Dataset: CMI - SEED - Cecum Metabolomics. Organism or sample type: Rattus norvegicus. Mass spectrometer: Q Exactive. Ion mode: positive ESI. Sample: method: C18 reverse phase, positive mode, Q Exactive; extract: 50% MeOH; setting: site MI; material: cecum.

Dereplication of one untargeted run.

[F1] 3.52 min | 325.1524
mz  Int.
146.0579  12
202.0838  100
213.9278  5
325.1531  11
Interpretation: Ion formula C17H22N2NaO3+; adduct and structure open.
Annotated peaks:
  146.0579: C7H9NNaO+
  202.0838: C10H13NNaO2+
  325.1531: precursor

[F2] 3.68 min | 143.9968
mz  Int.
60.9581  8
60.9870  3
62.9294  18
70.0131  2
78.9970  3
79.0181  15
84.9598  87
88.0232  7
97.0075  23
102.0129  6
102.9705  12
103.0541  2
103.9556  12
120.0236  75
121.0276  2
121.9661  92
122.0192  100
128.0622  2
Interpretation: Unassigned.

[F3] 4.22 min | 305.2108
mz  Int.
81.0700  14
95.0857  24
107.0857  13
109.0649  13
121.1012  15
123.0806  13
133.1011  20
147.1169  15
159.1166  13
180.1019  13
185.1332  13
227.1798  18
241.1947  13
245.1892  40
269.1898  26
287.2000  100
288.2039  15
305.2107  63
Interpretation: Likely formula C19H28O3 ([M+H]+, ion C19H29O3+).
Annotated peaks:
  81.0700: C6H9+
  95.0857: C7H11+
  107.0857: C8H11+
  109.0649: C7H9O+
  121.1012: C9H13+
  123.0806: C8H11O+
  133.1011: C10H13+
  147.1169: C11H15+
  159.1166: C12H15+
  185.1332: C14H17+
  227.1798: C17H23+
  241.1947: C18H25+
  245.1892: C17H25O+
  269.1898: C19H25O+
  287.2000: C19H27O2+
  305.2107: precursor

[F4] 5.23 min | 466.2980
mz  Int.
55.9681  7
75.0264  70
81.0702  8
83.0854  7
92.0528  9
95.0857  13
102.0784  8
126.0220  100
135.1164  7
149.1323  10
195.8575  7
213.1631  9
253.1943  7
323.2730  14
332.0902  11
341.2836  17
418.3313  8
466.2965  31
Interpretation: Taurolithocholic acid, CC(CCC(=O)NCCS(=O)(=O)O)C1CCC2C3CCC4CC(O)CCC4(C)C3CCC12C or a close isomer (C26H45NO5S, [M+H-H2O]+). Class: Steroids and steroid derivatives.
Annotated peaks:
  75.0264: C3H7S+
  81.0702: C6H9+
  83.0854: C6H11+
  92.0528: C3H10NS+
  95.0857: C7H11+
  126.0220: C2H8NO3S+
  135.1164: C10H15+
  149.1323: C11H17+
  213.1631: C16H21+
  253.1943: C19H25+
  323.2730: C24H35+
  341.2836: C24H37O+
  418.3313: C26H44NO3+
  466.2965: precursor
Structure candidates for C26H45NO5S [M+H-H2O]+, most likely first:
  Taurolithocholic acid, CC(CCC(=O)NCCS(=O)(=O)O)C1CCC2C3CCC4CC(O)CCC4(C)C3CCC12C 0.38
  CC(CCC(=O)NCCS(=O)(=O)O)C1CCC2C3CCC4CC(O)CCC4(C)C3CC(C)C12 0.03
  none of these 0.59

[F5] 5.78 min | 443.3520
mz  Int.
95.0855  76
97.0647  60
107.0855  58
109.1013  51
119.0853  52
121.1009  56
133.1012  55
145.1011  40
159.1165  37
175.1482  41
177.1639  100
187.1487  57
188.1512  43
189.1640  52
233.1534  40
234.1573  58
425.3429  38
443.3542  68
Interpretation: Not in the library, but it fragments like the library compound (C=C(C)C1CCC2(C(=O)O)CCC3(C)C(CCC4C5(C)CCC(=O)C(C)(C)C5C(O)CC43C)C12) offset by -27.9949 = -CO. So [M+H]+ of C29H46O3. The link is tentative.
Annotated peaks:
  95.0855: C7H11+
  107.0855: C8H11+
  109.1013: C8H13+
  119.0853: C9H11+
  121.1009: C9H13+
  133.1012: C10H13+
  145.1011: C11H13+
  159.1165: C12H15+
  175.1482: C13H19+
  177.1639: C13H21+
  187.1487: C14H19+
  189.1640: C14H21+
  425.3429: C29H45O2+
  443.3542: precursor

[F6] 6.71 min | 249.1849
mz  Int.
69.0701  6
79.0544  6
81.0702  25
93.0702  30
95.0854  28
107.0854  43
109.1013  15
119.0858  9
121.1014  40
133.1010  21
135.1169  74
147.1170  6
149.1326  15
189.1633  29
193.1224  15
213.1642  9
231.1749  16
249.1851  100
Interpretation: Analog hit: FA 18:3;O | [M+H-H2O]+ | delta -28.0313 | -C2H4. Ion formula C16H25O2+. The link is tentative.
Annotated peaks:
  69.0701: C5H9+
  79.0544: C6H7+
  81.0702: C6H9+
  93.0702: C7H9+
  95.0854: C7H11+
  107.0854: C8H11+
  109.1013: C8H13+
  119.0858: C9H11+
  121.1014: C9H13+
  133.1010: C10H13+
  135.1169: C10H15+
  147.1170: C11H15+
  149.1326: C11H17+
  189.1633: C14H21+
  193.1224: C12H17O2+
  213.1642: C16H21+
  231.1749: C16H23O+
  249.1851: precursor

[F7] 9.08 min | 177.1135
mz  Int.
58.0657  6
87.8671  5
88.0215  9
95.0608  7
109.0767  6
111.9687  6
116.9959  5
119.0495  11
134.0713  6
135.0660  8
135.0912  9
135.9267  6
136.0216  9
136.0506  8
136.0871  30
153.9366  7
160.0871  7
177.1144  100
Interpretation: Ion formula C9H13N4+; adduct and structure open.
Annotated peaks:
  58.0657: C3H8N+
  95.0608: C5H7N2+
  109.0767: C6H9N2+
  134.0713: C7H8N3+
  135.0660: C6H7N4+
  135.0912: C8H11N2+
  136.0871: C7H10N3+
  160.0871: C9H10N3+
  177.1144: precursor

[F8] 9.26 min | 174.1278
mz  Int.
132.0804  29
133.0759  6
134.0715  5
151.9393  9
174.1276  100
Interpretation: Likely formula C12H15N ([M+H]+, ion C12H16N+).
Annotated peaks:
  132.0804: C9H10N+
  174.1276: precursor
